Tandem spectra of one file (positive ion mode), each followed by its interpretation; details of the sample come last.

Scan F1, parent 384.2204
189.1642 → 100 [C14H21+ loss of C6H13NO4S]
122.0273 → 67 [C3H8NO2S+]
105.0700 → 56 [C8H9+]
119.0858 → 55 [C9H11+]
133.1015 → 47 [C10H13+]
147.1171 → 41 [C11H15+]
91.0543 → 36 [C7H7+]
384.2203 → 31 [C20H34NO4S+ precursor]
231.1744 → 29 [C16H23O+ loss of C4H11NO3S]
203.1797 → 28 [C15H23+ loss of C5H11NO4S]
81.0701 → 28 [C6H9+]
338.2149 → 25 [C19H32NO2S+ loss of CH2O2]
310.1835 → 25 [C17H28NO2S+ loss of C3H6O2]
132.0117 → 24 [C4H6NO2S+]
79.0544 → 22 [C6H7+]
147.0807 → 20 [C10H11O+]
95.0856 → 20 [C7H11+]
93.0699 → 18 [C7H9+]
67.0546 → 18 [C5H7+]
123.1171 → 15 [C9H15+]
190.1676 → 14
107.0856 → 13 [C8H11+]
175.1484 → 13 [C13H19+]
165.1275 → 12 [C11H17O+]
187.1484 → 12 [C14H19+ loss of C6H15NO4S]
130.0866 → 12 [C6H12NO2+]
131.0858 → 11 [C10H11+]
213.1641 → 11 [C16H21+ loss of C4H13NO4S]
Likely formula C20H33NO4S ([M+H]+, ion C20H34NO4S+). Estimated probability 0.72. tR 269 s.

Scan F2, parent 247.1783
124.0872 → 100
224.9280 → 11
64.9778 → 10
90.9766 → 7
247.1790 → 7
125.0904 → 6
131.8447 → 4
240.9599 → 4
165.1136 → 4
Unknown. tR 270 s.

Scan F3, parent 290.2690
290.2690 → 100 [C16H36NO3+ precursor]
242.2479 → 28 [C15H32NO+ loss of CH4O2]
122.0814 → 7 [C4H12NO3+ loss of C12H24]
56.0500 → 6 [C3H6N+]
74.0604 → 6 [C3H8NO+]
243.2516 → 5
88.0758 → 5 [C4H10NO+]
58.0656 → 4 [C3H8N+]
118.0866 → 4 [C5H12NO2+ loss of C11H24O]
57.0704 → 3 [C4H9+]
86.0601 → 2 [C4H8NO+]
121.1014 → 2 [C9H13+ loss of C7H23NO3]
272.2585 → 2 [C16H34NO2+ loss of H2O]
71.0859 → 2 [C5H11+]
85.1014 → 1 [C6H13+]
122.1050 → 1
105.8975 → 1
137.8977 → 1
118.9236 → 1
169.0858 → 1
60.0448 → 1 [C2H6NO+]
The ion is C16H36NO3+. Class: Organonitrogen compounds. Estimated probability 0.99. tR 259 s.

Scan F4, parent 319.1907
165.0911 → 100 [C10H13O2+ loss of C9H14O2]
256.2637 → 42
203.1071 → 26 [C13H15O2+ loss of C6H12O2]
301.1797 → 23 [C19H25O3+ loss of H2O]
91.8901 → 20
283.1694 → 18 [C19H23O2+ loss of 2 H2O]
166.0946 → 17
90.9767 → 17
91.8930 → 15
97.0650 → 15 [C6H9O+]
257.2672 → 13
319.1900 → 13 [C19H27O4+ precursor]
88.0757 → 12
113.0598 → 11 [C6H9O2+]
95.0491 → 11 [C6H7O+]
95.0858 → 10 [C7H11+]
189.0915 → 10 [C12H13O2+ loss of C7H14O2]
137.0965 → 9 [C9H13O+ loss of C10H14O3]
138.9353 → 9
149.0963 → 9 [C10H13O+ loss of C9H14O3]
124.0175 → 8
54.9344 → 8
112.9400 → 8
112.8757 → 7
The ion is C19H27O4+. Estimated probability 0.97. tR 261 s.

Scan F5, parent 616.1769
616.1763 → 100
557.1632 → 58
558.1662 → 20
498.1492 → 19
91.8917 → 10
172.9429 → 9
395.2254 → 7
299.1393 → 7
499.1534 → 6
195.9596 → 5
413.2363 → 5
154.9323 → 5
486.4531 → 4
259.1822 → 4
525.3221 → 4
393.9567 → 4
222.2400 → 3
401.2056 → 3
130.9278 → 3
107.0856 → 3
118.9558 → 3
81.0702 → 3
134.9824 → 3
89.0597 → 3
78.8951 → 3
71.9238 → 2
Unknown. tR 278 s.

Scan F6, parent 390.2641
85.0285 → 100 [C4H5O2+]
149.0235 → 29 [C8H5O3+]
390.2639 → 22 [C23H36NO4+ precursor]
91.0542 → 7 [C7H7+]
331.1908 → 6 [C20H27O4+ loss of C3H9N]
131.0858 → 5 [C10H11+]
60.0812 → 5 [C3H10N+]
71.0859 → 5 [C5H11+]
86.0319 → 5
81.0700 → 4 [C6H9+]
119.0858 → 4 [C9H11+]
The ion is C23H36NO4+. Class: Fatty Acyls. Estimated probability 0.99. tR 271 s.

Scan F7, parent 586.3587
357.2788 → 100 [C24H37O2+]
358.2822 → 27
141.0186 → 18 [C6H5O4+]
339.2681 → 11
161.1327 → 8 [C12H17+]
135.1168 → 8 [C10H15+]
175.1482 → 8 [C13H19+]
81.0700 → 7 [C6H9+]
201.1642 → 7 [C15H21+]
149.1325 → 6 [C11H17+]
247.1690 → 5 [C16H23O2+]
147.1171 → 5 [C11H15+]
181.1222 → 5 [C11H17O2+]
275.2005 → 5 [C18H27O2+]
189.1640 → 5 [C14H21+]
229.1949 → 4 [C17H25+]
215.1796 → 4 [C16H23+]
95.0856 → 4 [C7H11+]
195.1386 → 4 [C12H19O2+]
121.1014 → 4 [C9H13+]
93.0699 → 4 [C7H9+]
Likely formula C30H48O10 ([M+NH4]+, ion C30H52NO10+). Class: Steroids and steroid derivatives. Estimated probability 0.99. tR 256 s.
Chance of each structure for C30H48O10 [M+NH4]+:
- CC(CCC(=O)O)C1CCC2C3C(O)CC4CC(OC5OC(C(=O)O)C(O)C(O)C5O)CCC4(C)C3CCC12C: 14%
- chenodeoxycholoyl-24-O-(beta-glucuronate), CC(CCC(=O)OC1OC(C(=O)O)C(O)C(O)C1O)C1CCC2C3C(O)CC4CC(O)CCC4(C)C3CCC12C: 11%
- hyodeoxycholate 6-O-(beta-glucuronate), CC(CCC(=O)O)C1CCC2C3CC(OC4OC(C(=O)O)C(O)C(O)C4O)C4CC(O)CCC4(C)C3CCC12C: 6%
- deoxycholic acid 3-glucuronide, CC(CCC(=O)O)C1CCC2C3CCC4CC(OC5OC(C(=O)O)C(O)C(O)C5O)CCC4(C)C3CC(O)C12C: 5%
- not listed: 64%

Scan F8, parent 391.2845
85.0285 → 100 [C4H5O2+]
149.0235 → 45 [C8H5O3+]
119.0857 → 8 [C9H11+]
60.0812 → 7
57.0704 → 6 [C4H9+]
71.0858 → 6 [C5H11+]
333.2060 → 5 [C20H29O4+ loss of C4H10]
105.0699 → 5 [C8H9+]
91.0543 → 5 [C7H7+]
81.0700 → 4 [C6H9+]
133.1015 → 4 [C10H13+]
The ion is C24H39O4+. Estimated probability 0.98. tR 280 s.

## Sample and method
Source: Homo sapiens
Instrument: Q Exactive
Study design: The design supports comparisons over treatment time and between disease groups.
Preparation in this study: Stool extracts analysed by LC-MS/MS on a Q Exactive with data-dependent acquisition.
Sample metadata: material: feces; clinical group: Crohn's disease; time: week 1
Dataset: Untargeted Metabolomics Samples UCSD
